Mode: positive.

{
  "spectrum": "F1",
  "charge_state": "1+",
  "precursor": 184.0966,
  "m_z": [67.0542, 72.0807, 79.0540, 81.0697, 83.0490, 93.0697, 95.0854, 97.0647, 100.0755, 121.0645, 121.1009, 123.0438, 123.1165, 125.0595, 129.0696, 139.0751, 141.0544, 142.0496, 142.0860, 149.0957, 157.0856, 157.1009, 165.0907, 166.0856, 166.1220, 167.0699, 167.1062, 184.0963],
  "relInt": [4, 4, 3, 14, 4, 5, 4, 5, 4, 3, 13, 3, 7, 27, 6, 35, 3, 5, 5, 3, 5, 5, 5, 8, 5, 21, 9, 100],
  "annotation": ["C5H7+ loss of C4H7NO3", "C4H10N+ loss of C5H4O3", "C6H7+ loss of C3H7NO3", "C6H9+ loss of C3H5NO3", "C5H7O+ loss of C4H7NO2", "C7H9+ loss of C2H5NO3", "C7H11+ loss of C2H3NO3", "C6H9O+ loss of C3H5NO2", "C5H10NO+ loss of C4H4O2", "C8H9O+ loss of CH5NO2", "", "C7H7O2+ loss of C2H7NO", "", "C7H9O2+ loss of C2H5NO", "", "C8H11O2+ loss of CH3NO", "C7H9O3+ loss of C2H5N", "C6H8NO3+ loss of C3H6", "C7H12NO2+ loss of C2H2O", "", "C8H13O3+ loss of HCN", "", "", "C9H12NO2+ loss of H2O", "", "C9H11O3+ loss of NH3", "", "C9H14NO3+ precursor"]
}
Ion C9H14NO3+, likely [M+H]+ of C9H13NO3; structure open. RT 5.3 min.
Possible structures for C9H13NO3 [M+H]+ (probability): 3-Aipta, CC(=O)C1=C(O)C(C(C)C)NC1=O: 0.19; other: 0.81

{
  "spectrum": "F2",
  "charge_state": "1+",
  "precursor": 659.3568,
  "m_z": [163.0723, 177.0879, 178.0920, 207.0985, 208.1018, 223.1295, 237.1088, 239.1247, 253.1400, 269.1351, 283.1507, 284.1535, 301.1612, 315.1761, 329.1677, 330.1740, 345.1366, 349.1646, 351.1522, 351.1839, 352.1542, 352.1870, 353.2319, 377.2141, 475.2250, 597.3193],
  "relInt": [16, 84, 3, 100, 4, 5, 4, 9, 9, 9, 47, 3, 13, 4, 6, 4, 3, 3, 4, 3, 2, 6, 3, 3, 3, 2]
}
Unknown. RT 5.3 min.

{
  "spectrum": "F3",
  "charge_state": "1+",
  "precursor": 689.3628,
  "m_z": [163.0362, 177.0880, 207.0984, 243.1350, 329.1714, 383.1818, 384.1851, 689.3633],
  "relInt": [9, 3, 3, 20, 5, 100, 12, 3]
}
No confident match or formula. RT 5.4 min.

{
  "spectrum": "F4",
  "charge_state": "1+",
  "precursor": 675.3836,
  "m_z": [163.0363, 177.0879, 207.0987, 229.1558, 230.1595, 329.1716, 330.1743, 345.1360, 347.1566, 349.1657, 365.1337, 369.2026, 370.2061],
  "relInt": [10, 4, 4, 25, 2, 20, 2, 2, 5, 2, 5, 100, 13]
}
Not annotated. RT 5.4 min.

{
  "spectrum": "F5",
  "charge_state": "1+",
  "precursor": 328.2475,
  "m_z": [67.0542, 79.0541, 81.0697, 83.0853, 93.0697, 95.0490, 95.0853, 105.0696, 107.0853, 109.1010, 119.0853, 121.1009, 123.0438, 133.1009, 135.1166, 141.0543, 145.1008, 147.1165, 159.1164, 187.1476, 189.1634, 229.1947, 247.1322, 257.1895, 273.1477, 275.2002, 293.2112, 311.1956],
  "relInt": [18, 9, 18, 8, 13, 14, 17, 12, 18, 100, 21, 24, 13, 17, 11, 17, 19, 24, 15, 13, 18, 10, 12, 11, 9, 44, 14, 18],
  "annotation": ["C5H7+", "C6H7+", "C6H9+", "C6H11+", "C7H9+", "C6H7O+", "C7H11+", "C8H9+", "C8H11+", "C8H13+", "C9H11+", "", "C7H7O2+", "", "C10H15+ loss of C8H19NO4", "C7H9O3+ loss of C11H25NO", "C11H13+ loss of C7H21NO4", "C11H15+ loss of C7H19NO4", "C12H15+ loss of C6H19NO4", "", "", "C17H25+ loss of CH9NO4", "", "C18H25O+ loss of H9NO3", "", "C18H27O2+ loss of 2 H2O + NH3", "C18H29O3+ loss of H2O + NH3", ""]
}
Ion C18H34NO4+, likely [M+NH4]+ of C18H30O4; structure open. RT 5.4 min.

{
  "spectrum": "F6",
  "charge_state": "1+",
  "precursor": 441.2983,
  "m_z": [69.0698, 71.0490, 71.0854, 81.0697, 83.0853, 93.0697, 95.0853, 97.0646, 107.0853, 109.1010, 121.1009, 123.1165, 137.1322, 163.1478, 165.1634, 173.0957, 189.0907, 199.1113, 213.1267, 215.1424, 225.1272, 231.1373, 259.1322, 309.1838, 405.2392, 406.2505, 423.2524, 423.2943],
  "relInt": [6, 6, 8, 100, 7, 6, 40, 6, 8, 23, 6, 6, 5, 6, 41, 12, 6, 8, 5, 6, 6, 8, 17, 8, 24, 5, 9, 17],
  "annotation": ["C5H9+", "C4H7O+", "C5H11+", "C6H9+", "C6H11+", "C7H9+", "C7H11+", "C6H9O+", "C8H11+", "C8H13+", "", "C9H15+", "C10H17+", "C12H19+", "C12H21+", "C12H13O+", "C12H13O2+", "C14H15O+", "C15H17O+", "C15H19O+", "C16H17O+", "C15H19O2+", "C16H19O3+ loss of C12H22O", "C21H25O2+ loss of C7H16O2", "", "", "", ""]
}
Composition C28H41O4+; not identified further. RT 5.4 min.

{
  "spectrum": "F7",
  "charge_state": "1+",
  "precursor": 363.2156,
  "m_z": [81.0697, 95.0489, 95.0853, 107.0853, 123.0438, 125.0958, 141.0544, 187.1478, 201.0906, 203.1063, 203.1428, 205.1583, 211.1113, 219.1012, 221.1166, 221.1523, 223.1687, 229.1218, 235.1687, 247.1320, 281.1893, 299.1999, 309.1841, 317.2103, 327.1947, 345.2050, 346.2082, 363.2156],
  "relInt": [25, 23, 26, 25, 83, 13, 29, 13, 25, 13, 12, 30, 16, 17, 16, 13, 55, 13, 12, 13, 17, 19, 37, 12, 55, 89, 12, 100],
  "annotation": ["C6H9+", "C6H7O+", "C7H11+", "C8H11+", "C7H7O2+", "C8H13O+", "C7H9O3+", "C14H19+ loss of C7H12O5", "C13H13O2+ loss of C8H18O3", "C13H15O2+ loss of C8H16O3", "C14H19O+ loss of C7H12O4", "C14H21O+ loss of C7H10O4", "", "C13H15O3+ loss of C8H16O2", "C13H17O3+ loss of C8H14O2", "C14H21O2+ loss of C7H10O3", "C14H23O2+ loss of C7H8O3", "C15H17O2+ loss of C6H14O3", "C15H23O2+ loss of C6H8O3", "C15H19O3+ loss of C6H12O2", "C20H25O+ loss of CH6O4", "C20H27O2+ loss of CH2O2 + H2O", "C21H25O2+ loss of 3 H2O", "C20H29O3+ loss of CH2O2", "C21H27O3+ loss of 2 H2O", "C21H29O4+ loss of H2O", "", "C21H31O5+ precursor"]
}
Ion C21H31O5+, likely [M+H]+ of C21H30O5; structure open. Likely class: Prenol lipids. RT 5.4 min.
Possible structures for C21H30O5 [M+H]+ (probability): Tricycloalternarene K, CC(CCCC(C)C1=CCC2(C)OC3=C(CC12)C(=O)CCC3O)C(=O)O: 0.08; CC(CCCC(C)C1=CCC2(C)OC3=C(CC12)C(=O)C(O)CC3)C(=O)O: 0.04; CC(C=O)=CCCC(C)C1=CCC(C)(O)C1CC1=C(O)CCC(O)C1=O: 0.03; other: 0.85

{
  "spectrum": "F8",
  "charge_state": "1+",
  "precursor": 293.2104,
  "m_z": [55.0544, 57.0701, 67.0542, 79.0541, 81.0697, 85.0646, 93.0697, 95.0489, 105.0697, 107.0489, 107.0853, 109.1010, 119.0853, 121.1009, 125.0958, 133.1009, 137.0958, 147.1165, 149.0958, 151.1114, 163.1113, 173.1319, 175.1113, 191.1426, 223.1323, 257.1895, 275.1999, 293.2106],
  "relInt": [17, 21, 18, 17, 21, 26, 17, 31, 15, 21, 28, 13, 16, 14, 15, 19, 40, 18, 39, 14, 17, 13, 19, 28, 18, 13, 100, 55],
  "annotation": ["C4H7+", "C4H9+", "C5H7+", "C6H7+", "C6H9+", "C5H9O+", "C7H9+", "C6H7O+ loss of C12H22O2", "C8H9+ loss of C10H20O3", "C7H7O+ loss of C11H22O2", "C8H11+ loss of C10H18O3", "C8H13+ loss of C10H16O3", "C9H11+ loss of C9H18O3", "", "C8H13O+ loss of C10H16O2", "", "C9H13O+ loss of C9H16O2", "C11H15+ loss of C7H14O3", "C10H13O+ loss of C8H16O2", "C10H15O+ loss of C8H14O2", "C11H15O+ loss of C7H14O2", "C13H17+ loss of C5H12O3", "C12H15O+ loss of C6H14O2", "C13H19O+ loss of C5H10O2", "C13H19O3+ loss of C5H10", "C18H25O+ loss of 2 H2O", "C18H27O2+ loss of H2O", "C18H29O3+ precursor"]
}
Composition C18H29O3+; not identified further. Likely class: Fatty Acyls. RT 5.4 min.

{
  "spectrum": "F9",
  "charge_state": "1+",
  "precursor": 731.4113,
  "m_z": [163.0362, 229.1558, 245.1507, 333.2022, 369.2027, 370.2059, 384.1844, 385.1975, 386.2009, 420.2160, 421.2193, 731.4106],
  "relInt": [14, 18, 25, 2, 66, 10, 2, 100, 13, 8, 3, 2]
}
No annotation. RT 5.4 min.

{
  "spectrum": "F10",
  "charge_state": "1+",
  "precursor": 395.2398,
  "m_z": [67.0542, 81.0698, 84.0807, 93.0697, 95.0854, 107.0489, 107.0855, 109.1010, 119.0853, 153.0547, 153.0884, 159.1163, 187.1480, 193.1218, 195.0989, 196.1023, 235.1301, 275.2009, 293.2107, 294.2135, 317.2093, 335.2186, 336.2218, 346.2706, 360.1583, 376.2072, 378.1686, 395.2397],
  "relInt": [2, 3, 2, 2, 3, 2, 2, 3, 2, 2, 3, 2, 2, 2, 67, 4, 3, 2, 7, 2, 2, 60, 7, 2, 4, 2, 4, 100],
  "annotation": ["", "C6H9+", "", "", "", "", "", "C8H13+", "", "", "C7H14NaO2+", "", "", "", "C9H16NaO3+", "", "C12H20NaO3+ loss of C8H16O3", "", "C18H29O3+ loss of C2H7NaO3", "", "", "C18H32NaO4+ loss of C2H4O2", "", "", "", "", "", "C20H36NaO6+ precursor"]
}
Ion C20H36NaO6+, likely [M+Na]+ of C20H36O6; structure open. RT 5.4 min.

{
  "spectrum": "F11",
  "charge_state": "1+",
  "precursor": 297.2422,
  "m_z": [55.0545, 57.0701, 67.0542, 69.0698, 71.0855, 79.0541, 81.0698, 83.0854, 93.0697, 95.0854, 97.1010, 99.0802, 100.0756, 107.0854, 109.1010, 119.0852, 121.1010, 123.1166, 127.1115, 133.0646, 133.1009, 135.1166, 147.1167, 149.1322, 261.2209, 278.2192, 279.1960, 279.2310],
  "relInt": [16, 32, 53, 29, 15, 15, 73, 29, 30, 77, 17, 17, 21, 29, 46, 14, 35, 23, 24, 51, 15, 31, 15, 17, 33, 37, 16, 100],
  "annotation": ["C4H7+", "C4H9+", "C5H7+", "C5H9+", "C5H11+", "C6H7+", "C6H9+", "C6H11+", "C7H9+", "C7H11+", "C7H13+", "C6H11O+ loss of C12H22O2", "", "C8H11+ loss of C10H22O3", "C8H13+ loss of C10H20O3", "C9H11+ loss of C9H22O3", "", "C9H15+ loss of C9H18O3", "C8H15O+ loss of C10H18O2", "C9H9O+ loss of C9H24O2", "", "C10H15+ loss of C8H18O3", "C11H15+ loss of C7H18O3", "C11H17+ loss of C7H16O3", "C18H29O+ loss of 2 H2O", "", "", "C18H31O2+ loss of H2O"]
}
Composition C18H33O3+; not identified further. May be an in-source fragment. RT 5.5 min.

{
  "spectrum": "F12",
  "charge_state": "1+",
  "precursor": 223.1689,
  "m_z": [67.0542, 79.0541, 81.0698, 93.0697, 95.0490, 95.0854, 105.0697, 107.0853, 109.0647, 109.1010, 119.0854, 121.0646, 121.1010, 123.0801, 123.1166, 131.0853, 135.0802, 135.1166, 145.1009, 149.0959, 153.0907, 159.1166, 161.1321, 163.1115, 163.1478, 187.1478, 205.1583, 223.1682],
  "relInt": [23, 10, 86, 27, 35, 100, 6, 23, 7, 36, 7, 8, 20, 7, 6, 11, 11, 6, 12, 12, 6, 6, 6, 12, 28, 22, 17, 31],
  "annotation": ["C5H7+ loss of C9H16O2", "C6H7+ loss of C8H16O2", "C6H9+ loss of C8H14O2", "C7H9+ loss of C7H14O2", "C6H7O+ loss of C8H16O", "C7H11+ loss of C7H12O2", "C8H9+ loss of C6H14O2", "C8H11+ loss of C6H12O2", "C7H9O+ loss of C7H14O", "C8H13+ loss of C6H10O2", "C9H11+ loss of C5H12O2", "C8H9O+ loss of C6H14O", "", "C8H11O+ loss of C6H12O", "C9H15+ loss of C5H8O2", "", "C9H11O+ loss of C5H12O", "C10H15+ loss of C4H8O2", "C11H13+ loss of C3H10O2", "C10H13O+ loss of C4H10O", "C9H13O2+ loss of C5H10", "C12H15+ loss of C2H8O2", "C12H17+ loss of C2H6O2", "C11H15O+ loss of C3H8O", "C12H19+ loss of C2H4O2", "C14H19+ loss of 2 H2O", "C14H21O+ loss of H2O", "C14H23O2+ precursor"]
}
Composition C14H23O2+; not identified further. RT 5.5 min.

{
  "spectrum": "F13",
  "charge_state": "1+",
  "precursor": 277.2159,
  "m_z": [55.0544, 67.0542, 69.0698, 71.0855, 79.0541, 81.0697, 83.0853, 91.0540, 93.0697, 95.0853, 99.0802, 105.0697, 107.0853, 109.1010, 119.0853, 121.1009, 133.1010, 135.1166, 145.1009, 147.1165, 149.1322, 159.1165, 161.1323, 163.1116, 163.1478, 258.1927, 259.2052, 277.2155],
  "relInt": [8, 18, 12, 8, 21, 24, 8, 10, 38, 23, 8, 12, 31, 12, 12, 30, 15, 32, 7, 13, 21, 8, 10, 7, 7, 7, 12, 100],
  "annotation": ["C4H7+", "C5H7+", "C5H9+", "C5H11+", "C6H7+ loss of C12H22O2", "C6H9+ loss of C12H20O2", "C6H11+ loss of C12H18O2", "C7H7+ loss of C11H22O2", "C7H9+ loss of C11H20O2", "C7H11+ loss of C11H18O2", "C6H11O+ loss of C12H18O", "C8H9+ loss of C10H20O2", "C8H11+ loss of C10H18O2", "C8H13+ loss of C10H16O2", "C9H11+ loss of C9H18O2", "", "", "C10H15+ loss of C8H14O2", "C11H13+ loss of C7H16O2", "C11H15+ loss of C7H14O2", "C11H17+ loss of C7H12O2", "C12H15+ loss of C6H14O2", "C12H17+ loss of C6H12O2", "C11H15O+ loss of C7H14O", "C12H19+ loss of C6H10O2", "", "C18H27O+ loss of H2O", "C18H29O2+ precursor"]
}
Composition C18H29O2+; not identified further. RT 5.5 min.

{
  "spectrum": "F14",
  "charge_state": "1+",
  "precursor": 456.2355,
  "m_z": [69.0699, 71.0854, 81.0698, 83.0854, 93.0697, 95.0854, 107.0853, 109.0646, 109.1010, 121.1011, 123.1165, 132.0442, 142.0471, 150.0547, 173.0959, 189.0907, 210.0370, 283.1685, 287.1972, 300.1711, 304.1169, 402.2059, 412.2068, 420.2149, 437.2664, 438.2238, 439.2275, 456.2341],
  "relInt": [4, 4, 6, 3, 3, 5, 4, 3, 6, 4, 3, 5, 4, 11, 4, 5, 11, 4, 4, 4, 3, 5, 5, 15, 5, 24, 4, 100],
  "annotation": ["C5H9+", "C5H11+", "C6H9+", "C6H11+", "C7H9+", "C7H11+", "C8H11+", "C7H9O+", "C8H13+", "", "C9H15+", "C8H6NO+", "C4H9NNaO3+", "C8H8NO2+", "C12H13O+", "C12H13O2+", "C7H9NNaO5+", "C19H23O2+ loss of C5H12NNaO4", "C17H28NaO2+ loss of C7H7NO4", "C19H24O3+•", "C16H18NO5+ loss of C8H17NaO", "", "", "", "", "C24H33NNaO5+ loss of H2O", "", "C24H35NNaO6+ precursor"]
}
Ion C24H35NNaO6+, likely [M+Na]+ of C24H35NO6; structure open. RT 5.5 min.

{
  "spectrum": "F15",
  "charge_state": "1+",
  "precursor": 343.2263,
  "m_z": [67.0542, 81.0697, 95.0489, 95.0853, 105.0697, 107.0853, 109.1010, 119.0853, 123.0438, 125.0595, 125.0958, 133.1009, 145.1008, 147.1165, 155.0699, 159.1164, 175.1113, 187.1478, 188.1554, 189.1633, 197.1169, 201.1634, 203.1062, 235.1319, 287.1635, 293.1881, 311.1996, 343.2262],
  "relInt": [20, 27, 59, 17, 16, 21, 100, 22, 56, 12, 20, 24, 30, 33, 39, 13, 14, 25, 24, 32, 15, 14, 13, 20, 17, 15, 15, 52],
  "annotation": ["C5H7+", "C6H9+", "C6H7O+", "C7H11+", "C8H9+", "C8H11+", "C8H13+", "C9H11+", "C7H7O2+", "C7H9O2+", "C8H13O+", "", "C11H13+ loss of C11H18O3", "C11H15+ loss of C11H16O3", "C8H11O3+ loss of C14H20", "C12H15+ loss of C10H16O3", "C12H15O+ loss of C10H16O2", "C14H19+ loss of C8H12O3", "C14H20+•", "C14H21+ loss of C8H10O3", "C11H17O3+ loss of C11H14", "C15H21+ loss of C7H10O3", "C13H15O2+ loss of C9H16O", "C14H19O3+ loss of C8H12", "C18H23O3+ loss of C4H8", "", "C21H27O2+ loss of CH4O", "C22H31O3+ precursor"]
}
Composition C22H31O3+; not identified further. RT 5.5 min.

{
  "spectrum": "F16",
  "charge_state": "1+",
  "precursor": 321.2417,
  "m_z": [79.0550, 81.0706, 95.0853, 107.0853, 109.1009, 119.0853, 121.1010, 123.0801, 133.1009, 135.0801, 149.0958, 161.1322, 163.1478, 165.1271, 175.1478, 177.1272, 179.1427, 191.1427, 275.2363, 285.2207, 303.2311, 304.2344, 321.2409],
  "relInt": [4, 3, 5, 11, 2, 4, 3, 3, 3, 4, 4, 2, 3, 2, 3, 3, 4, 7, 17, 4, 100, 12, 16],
  "annotation": ["", "", "C7H11+", "C8H11+", "", "C9H11+", "", "", "", "", "", "", "", "", "", "", "C12H19O+ loss of C8H14O2", "C13H19O+ loss of C7H14O2", "C19H31O+ loss of CH2O2", "C20H29O+ loss of 2 H2O", "C20H31O2+ loss of H2O", "", "C20H33O3+ precursor"]
}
Ion C20H33O3+, likely [M+H]+ of C20H32O3; structure open. RT 5.5 min.

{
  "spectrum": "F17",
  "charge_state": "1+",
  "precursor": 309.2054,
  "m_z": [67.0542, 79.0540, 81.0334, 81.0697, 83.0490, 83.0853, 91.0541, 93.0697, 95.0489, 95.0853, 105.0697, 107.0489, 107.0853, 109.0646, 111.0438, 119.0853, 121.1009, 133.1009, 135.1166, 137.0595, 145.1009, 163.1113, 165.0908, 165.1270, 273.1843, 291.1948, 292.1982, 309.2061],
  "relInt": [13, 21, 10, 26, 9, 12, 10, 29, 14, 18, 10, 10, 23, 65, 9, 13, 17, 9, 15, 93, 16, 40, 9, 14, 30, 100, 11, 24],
  "annotation": ["C5H7+", "C6H7+", "", "C6H9+", "C5H7O+", "C6H11+", "C7H7+", "C7H9+", "C6H7O+", "C7H11+", "C8H9+", "C7H7O+", "C8H11+", "C7H9O+", "C6H7O2+ loss of C12H22O2", "C9H11+ loss of C9H18O4", "", "", "C10H15+ loss of C8H14O4", "C8H9O2+ loss of C10H20O2", "C11H13+ loss of C7H16O4", "C11H15O+ loss of C7H14O3", "C10H13O2+ loss of C8H16O2", "C11H17O+ loss of C7H12O3", "C18H25O2+ loss of 2 H2O", "C18H27O3+ loss of H2O", "", "C18H29O4+ precursor"]
}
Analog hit: FA 18:2;O3 | [M+H-2H2O]+ | delta +15.9949 | +O. Ion formula C18H29O4+. Treat the relationship as a lead only. RT 5.5 min.

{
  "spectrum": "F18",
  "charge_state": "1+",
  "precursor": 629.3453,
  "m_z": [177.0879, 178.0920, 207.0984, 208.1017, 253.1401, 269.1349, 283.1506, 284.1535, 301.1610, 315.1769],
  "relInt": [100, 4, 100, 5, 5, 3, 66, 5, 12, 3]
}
No confident match or formula. RT 5.5 min.

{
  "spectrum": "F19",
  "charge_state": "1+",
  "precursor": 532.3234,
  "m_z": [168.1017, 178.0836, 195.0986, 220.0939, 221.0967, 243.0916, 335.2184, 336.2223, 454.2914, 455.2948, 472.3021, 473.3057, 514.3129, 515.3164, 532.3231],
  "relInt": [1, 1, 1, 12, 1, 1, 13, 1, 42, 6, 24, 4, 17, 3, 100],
  "annotation": ["", "", "", "C10H15NNaO3+", "", "", "C18H32NaO4+ loss of C10H15NO3", "", "C26H41NNaO4+ loss of C2H6O3", "", "C26H43NNaO5+ loss of C2H4O2", "", "C28H45NNaO6+ loss of H2O", "", "C28H47NNaO7+ precursor"]
}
Ion C28H47NNaO7+, likely [M+Na]+ of C28H47NO7; structure open. RT 5.5 min.

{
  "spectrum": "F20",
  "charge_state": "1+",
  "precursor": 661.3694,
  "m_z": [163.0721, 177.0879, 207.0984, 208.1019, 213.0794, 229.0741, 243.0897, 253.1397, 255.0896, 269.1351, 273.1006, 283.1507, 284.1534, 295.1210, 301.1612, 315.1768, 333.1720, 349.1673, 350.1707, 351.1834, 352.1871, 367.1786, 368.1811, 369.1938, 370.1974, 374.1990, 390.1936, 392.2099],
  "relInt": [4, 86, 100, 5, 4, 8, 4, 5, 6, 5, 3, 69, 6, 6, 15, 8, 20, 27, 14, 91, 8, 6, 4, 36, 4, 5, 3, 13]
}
Not annotated. RT 5.5 min.

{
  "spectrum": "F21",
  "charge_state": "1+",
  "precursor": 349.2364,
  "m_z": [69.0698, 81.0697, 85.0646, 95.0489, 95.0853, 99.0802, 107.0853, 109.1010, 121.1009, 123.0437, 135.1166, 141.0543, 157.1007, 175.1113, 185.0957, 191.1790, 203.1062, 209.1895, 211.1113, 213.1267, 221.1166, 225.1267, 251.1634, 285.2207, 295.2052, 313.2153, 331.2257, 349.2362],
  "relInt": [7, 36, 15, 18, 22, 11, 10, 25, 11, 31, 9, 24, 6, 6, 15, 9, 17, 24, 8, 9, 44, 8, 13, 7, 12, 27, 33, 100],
  "annotation": ["C5H9+", "C6H9+", "C5H9O+", "C6H7O+", "C7H11+", "C6H11O+", "C8H11+", "C8H13+", "", "C7H7O2+", "C10H15+", "C7H9O3+", "C12H13+ loss of C9H20O4", "C12H15O+ loss of C9H18O3", "C13H13O+ loss of C8H20O3", "C14H23+ loss of C7H10O4", "C13H15O2+ loss of C8H18O2", "C14H25O+ loss of C7H8O3", "", "", "C13H17O3+ loss of C8H16O", "", "C15H23O3+ loss of C6H10O", "C20H29O+ loss of CH2O2 + H2O", "C21H27O+ loss of 3 H2O", "C21H29O2+ loss of 2 H2O", "C21H31O3+ loss of H2O", "C21H33O4+ precursor"]
}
Ion C21H33O4+, likely [M+H]+ of C21H32O4; structure open. Likely class: Prenol lipids. RT 5.5 min.

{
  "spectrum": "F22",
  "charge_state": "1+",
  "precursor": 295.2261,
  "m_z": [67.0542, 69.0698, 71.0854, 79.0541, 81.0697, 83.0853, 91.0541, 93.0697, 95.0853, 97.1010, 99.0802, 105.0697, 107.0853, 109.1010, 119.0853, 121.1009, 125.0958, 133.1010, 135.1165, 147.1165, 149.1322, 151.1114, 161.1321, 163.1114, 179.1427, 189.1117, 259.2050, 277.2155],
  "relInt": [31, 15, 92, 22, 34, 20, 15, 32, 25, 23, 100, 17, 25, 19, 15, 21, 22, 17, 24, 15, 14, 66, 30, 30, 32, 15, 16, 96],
  "annotation": ["C5H7+", "C5H9+", "C5H11+", "C6H7+", "C6H9+", "C6H11+", "C7H7+", "C7H9+", "C7H11+", "C7H13+ loss of C11H18O3", "C6H11O+ loss of C12H20O2", "C8H9+ loss of C10H22O3", "C8H11+ loss of C10H20O3", "C8H13+ loss of C10H18O3", "C9H11+ loss of C9H20O3", "", "C8H13O+ loss of C10H18O2", "", "C10H15+ loss of C8H16O3", "C11H15+ loss of C7H16O3", "C11H17+ loss of C7H14O3", "C10H15O+ loss of C8H16O2", "C12H17+ loss of C6H14O3", "C11H15O+ loss of C7H16O2", "C12H19O+ loss of C6H12O2", "", "C18H27O+ loss of 2 H2O", "C18H29O2+ loss of H2O"]
}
Composition C18H31O3+; not identified further. RT 5.5 min.

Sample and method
Species: Alternaria
MS platform: Q Exactive
Material: fungal culture extract
Method: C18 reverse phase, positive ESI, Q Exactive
Time: 3 weeks
Extract: ethyl acetate
Study: Chemical and Genetic Fungal Diversity
Accession: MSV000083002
